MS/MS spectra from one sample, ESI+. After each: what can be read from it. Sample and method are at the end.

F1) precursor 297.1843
(111.044,106) [C6H7O2+ loss of C14H18]
(113.060,51) [C6H9O2+ loss of C14H16]
(125.060,50) [C7H9O2+ loss of C13H16]
(143.086,47) [C11H11+ loss of C9H14O2]
(147.117,57) [C11H15+ loss of C9H10O2]
(167.086,48) [C13H11+ loss of C7H14O2]
(169.102,53) [C13H13+ loss of C7H12O2]
(173.133,205) [C13H17+ loss of C7H8O2]
(181.101,83) [C14H13+ loss of C6H12O2]
(187.148,59) [C14H19+ loss of C6H6O2]
(209.133,999) [C16H17+ loss of C4H8O2]
(210.136,82)
(232.928,74)
(237.128,82) [C17H17O+ loss of C3H8O]
(250.938,46)
(251.179,554) [C19H23+ loss of CH2O2]
(252.183,55)
(297.185,643) [C20H25O2+ (precursor)]
Interpretation: C20H25O2+; most likely C20H24O2 as [M+H]+. No structure assigned. Elutes at 4.1 min.
Possible structures for C20H24O2 [M+H]+ (probability): CC(C)c1ccc2c(c1)CCC1C3=C(CCC21C)C(=O)OC3 0.44; other 0.56

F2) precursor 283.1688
(90.039,69)
(95.085,71) [C7H11+ loss of C12H12O2]
(109.101,85) [C8H13+ loss of C11H10O2]
(131.085,452) [C10H11+ loss of C9H12O2]
(181.101,311) [C14H13+ loss of C5H10O2]
(195.117,121) [C15H15+ loss of C4H8O2]
(201.804,73)
(222.141,136) [C17H18+•]
(230.269,71)
(237.165,562) [C18H21+ loss of CH2O2]
(283.169,999) [C19H23O2+ (precursor)]
Interpretation: Composition C19H23O2+; not identified further. Elutes at 4.2 min.

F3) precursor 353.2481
(81.070,120) [C6H9+]
(93.070,87) [C7H9+]
(95.086,98) [C7H11+]
(105.070,114) [C8H9+]
(125.096,160) [C8H13O+]
(145.101,171) [C11H13+]
(147.117,188) [C11H15+]
(157.101,114) [C12H13+ loss of C12H20O2]
(159.117,114) [C12H15+ loss of C12H18O2]
(171.117,80) [C13H15+ loss of C11H18O2]
(185.133,87) [C14H17+ loss of C10H16O2]
(197.133,187) [C15H17+ loss of C9H16O2]
(211.149,85) [C16H19+ loss of C8H14O2]
(243.138,279) [C16H19O2+ loss of C8H14]
(252.188,106) [C19H24+•]
(307.242,307) [C23H31+ loss of CH2O2]
(335.237,262) [C24H31O+ loss of H2O]
(353.249,999) [C24H33O2+ (precursor)]
Interpretation: Composition C24H33O2+; not identified further. Elutes at 4.1 min.

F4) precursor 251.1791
(153.070,12)
(167.086,266) [C13H11+ loss of C6H12]
(168.089,21)
(179.086,29)
(180.093,35)
(181.102,70) [C14H13+ loss of C5H10]
(193.100,38) [C15H13+ loss of C4H10]
(194.109,26)
(195.117,24)
(207.116,12)
(208.125,90) [C16H16+•]
(209.133,846) [C16H17+ loss of C3H6]
(210.136,63)
(251.179,999) [C19H23+ (precursor)]
Interpretation: Composition C19H23+; not identified further. Elutes at 4.1 min.

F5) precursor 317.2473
(81.070,340) [C6H9+]
(93.070,328) [C7H9+]
(95.086,536) [C7H11+]
(107.085,381) [C8H11+]
(109.101,273) [C8H13+]
(119.086,267) [C9H11+ loss of C12H22O2]
(121.101,333) [C9H13+ loss of C12H20O2]
(133.101,329) [C10H13+ loss of C11H20O2]
(135.117,586) [C10H15+ loss of C11H18O2]
(145.101,328) [C11H13+ loss of C10H20O2]
(147.117,381) [C11H15+ loss of C10H18O2]
(159.117,328) [C12H15+ loss of C9H18O2]
(161.133,461) [C12H17+ loss of C9H16O2]
(187.148,376) [C14H19+ loss of C7H14O2]
(203.106,377) [C13H15O2+ loss of C8H18]
(281.226,354) [C21H29+ loss of 2 H2O]
(299.236,452) [C21H31O+ loss of H2O]
(317.246,999) [C21H33O2+ (precursor)]
Interpretation: Composition C21H33O2+; not identified further. Elutes at 4.1 min.
Possible structures for C21H32O2 [M+H]+ (probability): 3-Hydroxypregn-14-ene-20-one, CC(=O)C1CC=C2C3CCC4CC(O)CCC4(C)C3CCC21C 0.23; CC12CCC(O)CC1CCC1C2=CCC2(C)C(CC=O)CCC12 0.06; CC12CCC3C(C(=O)CC4CCCCC43C)C1CCC2CC=O 0.06; other 0.65

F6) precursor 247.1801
(55.055,63) [C4H7+ loss of C11H16N2O]
(83.086,106) [C6H11+ loss of C9H12N2O]
(107.073,15)
(121.089,69)
(122.096,999) [C8H12N+ loss of C7H11NO]
(123.100,38)
(124.087,44)
(126.091,174) [C7H12NO+ loss of C8H11N]
(187.113,11)
(211.116,10)
(229.123,12)
(229.159,12)
(247.181,386) [C15H23N2O+ (precursor)]
Interpretation: Composition C15H23N2O+; not identified further. Elutes at 4.1 min.

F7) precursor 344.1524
(85.065,76) [C5H9O+]
(93.070,64) [C7H9+]
(95.086,54) [C7H11+]
(99.044,60) [C5H7O2+]
(119.086,73) [C9H11+]
(149.061,56)
(159.118,94) [C12H15+ loss of C4H11NO5S]
(185.097,65)
(201.128,73) [C14H17O+ loss of C2H9NO4S]
(204.979,54)
(213.058,383) [C10H13O3S+ loss of C6H13NO2]
(225.164,85)
(229.122,999) [C15H17O2+ loss of CH9NO3S]
(247.133,805) [C15H19O3+ loss of CH7NO2S]
(285.185,71)
(327.127,476) [C16H23O5S+ loss of NH3]
(327.233,185)
(330.834,60)
Interpretation: C16H26NO5S+; most likely C16H22O5S as [M+NH4]+. No structure assigned. Elutes at 4.1 min.

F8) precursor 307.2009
(55.055,23)
(83.086,50) [C6H11+]
(122.096,376) [C8H12N+ loss of C9H15NO3]
(123.099,16)
(126.091,78) [C7H12NO+ loss of C10H15NO2]
(164.107,105) [C10H14NO+ loss of C7H13NO2]
(182.118,999) [C10H16NO2+ loss of C7H11NO]
(183.121,49)
(247.180,193) [C15H23N2O+ loss of C2H4O2]
(248.183,12)
(289.191,16)
(307.202,77) [C17H27N2O3+ (precursor)]
Interpretation: Ion formula probably C17H27N2O3+. Elutes at 4.1 min.

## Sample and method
Source: Rattus norvegicus
MS platform: Q Exactive
Preparation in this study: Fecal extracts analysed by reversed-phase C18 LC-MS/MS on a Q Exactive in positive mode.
Setting: normal light-dark cycle
Treatment: control diet
Material: feces
Project: ONR Primary - Rat - fecal
Repository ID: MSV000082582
